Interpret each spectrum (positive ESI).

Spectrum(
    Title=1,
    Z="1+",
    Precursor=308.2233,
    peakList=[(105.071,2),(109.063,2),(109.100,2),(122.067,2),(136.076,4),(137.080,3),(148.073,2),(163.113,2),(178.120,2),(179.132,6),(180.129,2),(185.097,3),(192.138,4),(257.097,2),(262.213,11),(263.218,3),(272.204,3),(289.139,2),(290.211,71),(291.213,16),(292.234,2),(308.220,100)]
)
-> C18H30NO3+; most likely C18H29NO3 as [M+H]+. No structure assigned. RT 8.8 min.
Ranked candidates for C18H29NO3 [M+H]+: 1-hydroxy-12-(5-hydroxy-6-methylpyridin-2-yl)dodecan-6-one, Cc1nc(CCCCCCC(=O)CCCCCO)ccc1O (0.06); 12-(4-hydroxyanilino)dodecanoic acid, O=C(O)CCCCCCCCCCCNc1ccc(O)cc1 (0.04); O=C(O)CC1(CN2CC3(CCCCC3)CC2=O)CCCCC1 (0.03); none of these (0.87)
Peak assignments: m/z 136.076 C8H10NO+; m/z 192.138 C12H18NO+; m/z 262.213 C17H28NO+ (CH2O2 lost); m/z 290.211 C18H28NO2+ (H2O lost); m/z 308.220 precursor

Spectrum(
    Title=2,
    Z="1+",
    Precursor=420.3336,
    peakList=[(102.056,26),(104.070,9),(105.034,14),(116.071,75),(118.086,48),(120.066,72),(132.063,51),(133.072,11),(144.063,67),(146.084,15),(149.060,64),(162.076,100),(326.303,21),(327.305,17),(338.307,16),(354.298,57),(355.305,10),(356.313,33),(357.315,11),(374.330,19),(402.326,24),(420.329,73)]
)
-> C22H46NO6+; most likely C22H45NO6 as [M+H]+. No structure assigned. RT 10.8 min.
Peak assignments: m/z 102.056 C4H8NO2+; m/z 104.070 C4H10NO2+; m/z 105.034 C7H5O+; m/z 116.071 C5H10NO2+; m/z 118.086 C5H12NO2+; m/z 120.066 C4H10NO3+; m/z 149.060 C9H9O2+; m/z 162.076 C6H12NO4+; m/z 326.303 C20H40NO2+ (C2H6O4 lost); m/z 338.307 C21H40NO2+ (CH6O4 lost); m/z 354.298 C21H40NO3+ (CH6O3 lost); m/z 356.313 C21H42NO3+ (CH2O2 + H2O lost); m/z 374.330 C21H44NO4+ (CH2O2 lost); m/z 402.326 C22H44NO5+ (H2O lost); m/z 420.329 precursor

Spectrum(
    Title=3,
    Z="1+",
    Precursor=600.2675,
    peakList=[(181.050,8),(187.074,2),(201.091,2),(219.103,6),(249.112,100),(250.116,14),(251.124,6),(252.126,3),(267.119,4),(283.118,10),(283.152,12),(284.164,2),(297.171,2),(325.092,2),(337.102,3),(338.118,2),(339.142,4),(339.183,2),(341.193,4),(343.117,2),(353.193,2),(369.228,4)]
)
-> Tentative: Lyoniresinol 9'-glucoside (C28H38O13, [M+NH4]+), C1(CO)Cc2cc(OC)c(O)c(OC)c2C(c2cc(OC)c(O)c(OC)c2)C1COC1OC(CO)C(O)C(O)C1O, or a close isomer. Alternative with the same formula: COc1cc(C2c3cc(OC)c(OC4OC(CO)C(O)C(O)C4O)c(OC)c3CC(CO)C2CO)cc(OC)c1O. Belongs to Lignans, neolignans and related compounds / Lignan glycosides. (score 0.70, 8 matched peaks). RT 8.5 min.
Peak assignments: m/z 187.074 C12H11O2+; m/z 219.103 C13H15O3+; m/z 249.112 C14H17O4+; m/z 267.119 C21H15+

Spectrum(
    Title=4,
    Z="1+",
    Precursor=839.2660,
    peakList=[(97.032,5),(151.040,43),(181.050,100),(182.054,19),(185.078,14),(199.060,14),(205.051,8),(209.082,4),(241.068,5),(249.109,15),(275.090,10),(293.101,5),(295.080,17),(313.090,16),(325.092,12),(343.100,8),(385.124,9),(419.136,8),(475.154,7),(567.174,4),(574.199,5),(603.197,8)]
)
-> C38H47O21+; most likely C38H46O21 as [M+H]+. No structure assigned. Class: Tannins. RT 8.8 min.
Peak assignments: m/z 151.040 C8H7O3+; m/z 181.050 C9H9O4+; m/z 199.060 C9H11O5+; m/z 205.051 C11H9O4+; m/z 209.082 C11H13O4+; m/z 241.068 C11H13O6+; m/z 275.090 C15H15O5+; m/z 293.101 C15H17O6+; m/z 295.080 C14H15O7+; m/z 313.090 C14H17O8+; m/z 325.092 C15H17O8+

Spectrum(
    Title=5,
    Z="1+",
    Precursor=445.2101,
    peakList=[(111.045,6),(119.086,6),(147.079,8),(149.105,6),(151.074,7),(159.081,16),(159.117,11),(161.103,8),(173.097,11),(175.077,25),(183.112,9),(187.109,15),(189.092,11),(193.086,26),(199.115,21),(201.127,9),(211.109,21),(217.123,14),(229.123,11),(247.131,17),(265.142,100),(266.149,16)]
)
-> C21H32O10, [M+H]+: CC(C=CC1(O)C2(C)COC1(C)CC(OC1OC(CO)C(O)C(O)C1O)C2)=CC(=O)O or an isomer (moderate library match). Class: Lipids and lipid-like molecules > Prenol lipids. RT 8.4 min.
Peak assignments: m/z 111.045 C6H7O2+; m/z 119.086 C9H11+; m/z 147.079 C10H11O+; m/z 159.081 C11H11O+; m/z 159.117 C12H15+; m/z 173.097 C12H13O+; m/z 175.077 C11H11O2+; m/z 189.092 C12H13O2+; m/z 193.086 C11H13O3+; m/z 201.127 C14H17O+; m/z 217.123 C14H17O2+; m/z 229.123 C15H17O2+; m/z 247.131 C15H19O3+; m/z 265.142 C15H21O4+

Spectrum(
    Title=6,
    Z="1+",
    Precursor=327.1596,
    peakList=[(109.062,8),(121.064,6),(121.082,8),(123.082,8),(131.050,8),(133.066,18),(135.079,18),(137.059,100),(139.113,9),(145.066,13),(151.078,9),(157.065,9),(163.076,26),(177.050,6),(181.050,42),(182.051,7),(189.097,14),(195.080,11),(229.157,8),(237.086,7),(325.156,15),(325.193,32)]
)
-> The ion is C20H23O4+. RT 8.7 min.
Ranked candidates for C20H26O6 [M+H-2H2O]+: Secoisolariciresinol, COc1cc(CC(CO)C(CO)Cc2ccc(O)c(OC)c2)ccc1O (0.14); none of these (0.86)
Peak assignments: m/z 121.064 C8H9O+; m/z 123.082 C8H11O+; m/z 131.050 C9H7O+; m/z 133.066 C9H9O+; m/z 135.079 C9H11O+; m/z 137.059 C8H9O2+; m/z 139.113 C9H15O+; m/z 145.066 C10H9O+; m/z 157.065 C11H9O+; m/z 163.076 C10H11O2+; m/z 181.050 C9H9O4+; m/z 195.080 C14H11O+; m/z 229.157 C16H21O+ (C4H2O3 lost)

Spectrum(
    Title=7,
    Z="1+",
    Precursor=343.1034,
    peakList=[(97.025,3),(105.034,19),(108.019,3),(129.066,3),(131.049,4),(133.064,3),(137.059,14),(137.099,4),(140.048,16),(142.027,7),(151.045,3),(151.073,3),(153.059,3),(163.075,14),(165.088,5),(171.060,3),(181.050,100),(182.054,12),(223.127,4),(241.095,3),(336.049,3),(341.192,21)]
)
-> The ion is C15H19O9+. RT 8.7 min.
Peak assignments: m/z 105.034 C7H5O+; m/z 131.049 C9H7O+; m/z 137.059 C8H9O2+; m/z 163.075 C10H11O2+; m/z 181.050 C9H9O4+

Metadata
Organism listed for the study: Colostethus panamansis
Acquired on: maXis
Setting: ventral skin
Medium: R2A broth
Extract: ethyl acetate
Data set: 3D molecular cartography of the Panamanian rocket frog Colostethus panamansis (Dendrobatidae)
Keywords: Colostethus panamansis, 3D molecular cartography, skin-associated bacteria
